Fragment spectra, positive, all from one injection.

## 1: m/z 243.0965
95.059 (9, C5H7N2+), 111.074 (10), 118.064 (9, C8H8N+), 141.063 (9), 142.067 (5), 147.084 (6), 153.061 (7), 167.109 (8), 169.098 (8, C8H13N2O2+ loss of C2H2O3), 180.092 (6), 181.075 (6), 197.090 (100, C9H13N2O3+ loss of CH2O2), 198.096 (10), 225.087 (15, C10H13N2O4+ loss of H2O), 226.092 (9)
Assignment: Ion C10H15N2O5+, likely [M+H]+ of C10H14N2O5; structure open. (p = 0.92). RT = 6.4 min.
Chance of each structure for C10H14N2O5 [M+H]+: O=C(O)CCC1NC(=O)C2CC(O)CN2C1=O (in silico): 0.13 | O=C(O)C(O)CC1NC(=O)C2CCCN2C1=O (in silico): 0.03 | something else: 0.84

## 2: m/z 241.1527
95.064 (6), 109.075 (9, C6H9N2+), 128.070 (7, C6H10NO2+), 129.067 (6, C5H9N2O2+), 134.092 (6), 139.089 (5, C7H11N2O+), 141.065 (12, C6H9N2O2+), 151.120 (28), 152.068 (7), 152.104 (6), 155.080 (7, C7H11N2O2+ loss of C5H10O), 167.155 (6, C10H19N2+ loss of C2H2O3), 177.138 (6, C11H17N2+ loss of CH2O2 + H2O), 195.147 (16), 197.127 (100, C10H17N2O2+ loss of C2H4O), 198.134 (6), 225.121 (7), 241.153 (8, C12H21N2O3+ precursor)
Assignment: Composition C12H21N2O3+; not identified further. Class: Carboxylic acids and derivatives. (p = 0.99). RT = 8.6 min

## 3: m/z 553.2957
133.060 (7, C4H9N2O3+), 183.109 (3), 197.126 (5, C5H17N4O4+), 209.092 (3), 211.143 (3), 212.107 (2), 213.086 (23), 214.048 (4), 214.090 (4), 230.113 (100, C9H16N3O4+), 231.118 (10), 232.123 (2), 311.104 (15), 311.152 (2), 312.113 (5, C8H18N5O8+), 313.109 (3), 324.153 (2), 343.194 (4)
Assignment: Ion C25H41N6O8+, likely [M+H]+ of C25H40N6O8; structure open. (p = 0.95). RT = 9.2 min.
Chance of each structure for C25H40N6O8 [M+H]+: CCC(C)C(NC(=O)C1CCC(=O)N1)C(=O)NC(C(=O)N1CCCC1C(=O)NC(CC(N)=O)C(=O)O)C(C)C (in silico): 0.10 | something else: 0.90

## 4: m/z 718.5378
107.080 (3), 135.097 (3), 135.113 (6), 155.147 (3), 165.166 (3), 237.215 (4), 239.236 (8, C16H31O+), 265.252 (10, C18H33O+), 280.265 (4, C18H34NO+), 282.275 (4), 339.288 (7, C21H39O3+), 390.297 (3), 504.143 (3), 575.501 (71), 576.512 (18, C33H71NO4P+), 577.517 (100, C37H69O4+), 578.524 (30, C33H73NO4P+), 579.524 (8)
Assignment: phosphatidylethanolamine; PE 34:1; C39H76NO8P; [M+H]+. RT = 11.1 min

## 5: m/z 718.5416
95.088 (7), 97.097 (7), 103.125 (6), 109.097 (7), 135.116 (15, C10H15+), 151.147 (7, C11H19+), 237.217 (10), 239.232 (11), 265.250 (15, C18H33O+), 294.276 (6), 311.263 (6), 339.286 (7, C21H39O3+), 407.177 (7), 575.498 (69), 576.508 (33, C33H71NO4P+), 577.514 (100), 578.518 (48), 579.523 (13)
Assignment: Lipid: PE 34:1 (C39H76NO8P, [M+H]+). RT = 11.1 min

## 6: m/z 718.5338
135.114 (3), 265.252 (8, C18H33O+), 266.258 (4), 280.269 (3), 282.273 (3), 308.301 (5), 320.256 (3), 323.118 (2), 339.290 (4), 369.243 (3), 371.179 (3), 380.259 (4), 389.308 (3), 575.508 (40, C37H67O4+), 576.508 (9, C33H71NO4P+), 577.517 (100, C37H69O4+), 578.522 (28), 579.533 (13)
Assignment: Composition C39H77NO8P+; not identified further. Class: Glycerophospholipids. (p = 1.00). RT = 11.7 min

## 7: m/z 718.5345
109.104 (5), 111.081 (4, C7H11O+), 111.119 (6), 125.134 (4), 135.119 (6), 149.135 (3), 239.240 (7, C16H31O+), 247.244 (4), 282.276 (6, C18H36NO+), 313.267 (3), 339.288 (3), 403.323 (6), 575.501 (35), 576.505 (17), 577.520 (100, C37H69O4+), 578.522 (30), 579.525 (4), 580.533 (4)
Assignment: PE 34:1, C39H76NO8P, [M+H]+; phosphatidylethanolamine by its class-specific fragments. Only the total of carbons and double bonds is known. RT = 11.9 min

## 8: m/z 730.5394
95.083 (5), 109.095 (6), 135.114 (11), 163.149 (8, C12H19+), 183.178 (6), 265.250 (17, C18H33O+), 294.293 (5), 311.146 (7), 325.266 (8), 374.303 (27), 375.312 (10, C21H43O5+), 376.326 (8), 564.519 (7, C39H66NO+), 589.456 (12, C33H66O6P+), 589.520 (100, C38H69O4+), 590.523 (44), 591.532 (21), 727.458 (10)
Assignment: Lipid: PE 35:2 (C40H76NO8P, [M+H]+). RT = 12.3 min

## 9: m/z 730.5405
135.113 (6), 147.122 (6), 157.132 (5), 167.073 (7), 177.110 (7), 184.067 (5), 209.085 (5), 247.243 (10, C18H31+), 251.099 (6), 257.141 (5), 294.276 (11, C19H36NO+), 299.064 (8), 339.287 (6, C21H39O3+), 376.323 (9, C24H42NO2+), 589.524 (100, C38H69O4+), 590.523 (36, C34H73NO4P+), 591.532 (9), 728.412 (6)
Assignment: Fragments are those of a phosphatidylethanolamine. Mass fits PE 35:2, C40H76NO8P, as [M+H]+. RT = 12.4 min

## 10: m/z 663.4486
221.121 (7), 283.266 (10), 383.148 (11), 384.149 (7), 439.203 (37, C26H32O4P+), 495.266 (100, C30H40O4P+), 496.269 (62), 497.262 (9), 551.332 (48, C34H48O4P+), 552.332 (25), 553.334 (8), 607.389 (41, C38H56O4P+ loss of C4H8), 608.391 (21), 609.373 (7), 661.380 (8), 661.428 (10), 661.491 (13), 663.456 (19, C42H64O4P+ precursor)
Assignment: [M+H]+ of C42H63O4P. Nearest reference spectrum Tris(2,4-di-tert-butylphenyl)phosphate, CC(C)(C)c1ccc(OP(=O)(Oc2ccc(C(C)(C)C)cc2C(C)(C)C)Oc2ccc(C(C)(C)C)cc2C(C)(C)C)c(C(C)(C)C)c1; the fit is partial, so an isomer is as likely. Compound class: Organic acids and derivatives / Organic phosphoric acids and derivatives. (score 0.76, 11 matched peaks). RT = 13.3 min

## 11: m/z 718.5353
95.084 (4), 109.100 (5, C8H13+), 111.114 (5), 135.117 (3), 219.215 (4), 237.221 (6, C16H29O+), 239.234 (10), 265.249 (9), 280.264 (7, C18H34NO+), 282.275 (4), 308.295 (4, C20H38NO+), 339.289 (6, C21H39O3+), 340.341 (4), 575.502 (73, C37H67O4+), 576.510 (34, C33H71NO4P+), 577.518 (100, C37H69O4+), 578.531 (38, C33H73NO4P+), 579.526 (12)
Assignment: Lipid: PE 34:1 (C39H76NO8P, [M+H]+). RT = 14.3 min

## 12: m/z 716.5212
95.086 (6, C7H11+), 111.082 (8, C7H11O+), 113.097 (5, C7H13O+), 133.972 (5), 135.114 (6), 136.061 (5, C4H10NO4+), 207.101 (6, C12H15O3+), 213.090 (6), 220.216 (5), 239.235 (6, C16H31O+), 265.253 (10, C18H33O+), 282.282 (6, C18H36NO+), 313.275 (8, C19H37O3+), 575.504 (100, C37H67O4+), 576.512 (34, C33H71NO4P+), 577.442 (5), 577.515 (80), 578.521 (22)
Assignment: Lipid: PE 34:2 (C39H74NO8P, [M+H]+). RT = 18.8 min

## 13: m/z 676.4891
95.085 (6, C7H11+), 121.103 (8), 135.075 (9), 203.130 (6), 225.223 (10, C15H29O+), 237.220 (10, C16H29O+), 265.131 (8), 280.263 (7, C18H34NO+), 311.251 (6), 325.178 (8), 351.220 (7), 361.083 (6), 469.216 (7), 493.262 (9), 535.471 (100, C34H63O4+), 536.476 (32), 537.484 (10), 659.337 (6)
Assignment: phosphatidylethanolamine; PE 31:1; C36H70NO8P; [M+H]+. RT = 19.0 min

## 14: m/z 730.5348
95.087 (5, C7H11+), 97.103 (3), 111.079 (4), 120.964 (4), 121.099 (3), 133.111 (2), 135.116 (3), 163.151 (2), 164.006 (3), 265.255 (6, C18H33O+), 294.280 (5, C19H36NO+), 325.267 (3), 339.290 (3), 589.519 (100, C38H69O4+), 590.523 (43), 591.525 (12), 592.532 (3), 593.515 (3)
Assignment: Level 3: PE 35:2 | C40H76NO8P | [M+H]+. RT = 19.0 min

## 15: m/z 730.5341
95.084 (6, C7H11+), 121.098 (6), 135.118 (5, C10H15+), 151.148 (3), 164.005 (5), 184.076 (5, C12H10NO+), 191.180 (4, C14H23+), 251.233 (4), 265.252 (10, C18H33O+), 294.278 (6, C19H36NO+), 325.267 (7), 339.293 (3), 391.289 (4), 575.504 (4, C37H67O4+), 589.520 (100, C38H69O4+), 589.807 (5), 590.521 (51), 591.531 (11)
Assignment: Composition C40H77NO8P+; not identified further. Class: Glycerophospholipids. (p = 0.99). RT = 19.6 min

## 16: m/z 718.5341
95.086 (7, C7H11+), 109.101 (4, C8H13+), 121.101 (5, C9H13+), 123.120 (5), 137.129 (5), 151.148 (5, C11H19+), 237.221 (4, C16H29O+), 239.235 (6, C16H31O+), 247.242 (7, C18H31+), 265.252 (8, C18H33O+), 308.293 (9, C20H38NO+), 313.270 (7, C19H37O3+), 339.288 (7, C21H39O3+), 575.503 (52, C37H67O4+), 576.510 (20, C33H71NO4P+), 577.518 (100, C37H69O4+), 578.518 (42, C36H68NO4+), 579.521 (11)
Assignment: Ion C39H77NO8P+, likely [M+H]+ of C39H76NO8P; structure open. Class: Glycerophospholipids. (p = 0.95). RT = 19.8 min

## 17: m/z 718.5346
95.086 (6, C7H11+), 123.115 (6, C9H15+), 200.954 (5), 226.955 (11), 237.224 (5, C16H29O+), 239.230 (5), 242.926 (15), 247.243 (4, C18H31+), 265.252 (9, C18H33O+), 266.249 (5, C17H32NO+), 294.271 (5), 339.289 (9, C21H39O3+), 378.904 (7), 575.506 (50, C37H67O4+), 576.512 (16, C33H71NO4P+), 577.519 (100, C37H69O4+), 578.525 (33), 579.530 (7)
Assignment: Level 3: PE 34:1 | C39H76NO8P | [M+H]+. RT = 20.4 min

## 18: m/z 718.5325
97.099 (2), 109.097 (5), 110.105 (3), 149.130 (6), 237.218 (4), 239.234 (6), 242.115 (3), 265.252 (10, C18H33O+), 308.300 (4), 309.291 (3), 311.261 (4), 339.285 (7, C21H39O3+), 377.961 (3), 575.505 (44, C37H67O4+), 576.506 (17), 577.519 (100, C37H69O4+), 578.523 (44), 579.520 (10)
Assignment: Ion C39H77NO8P+, likely [M+H]+ of C39H76NO8P; structure open. Class: Glycerophospholipids. (p = 0.96). RT = 20.5 min

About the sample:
Source given for the study: Colostethus panamansis
Acquired on: maXis
Setting: ventral skin
Extract: ethyl acetate
Medium: R2A broth
Study: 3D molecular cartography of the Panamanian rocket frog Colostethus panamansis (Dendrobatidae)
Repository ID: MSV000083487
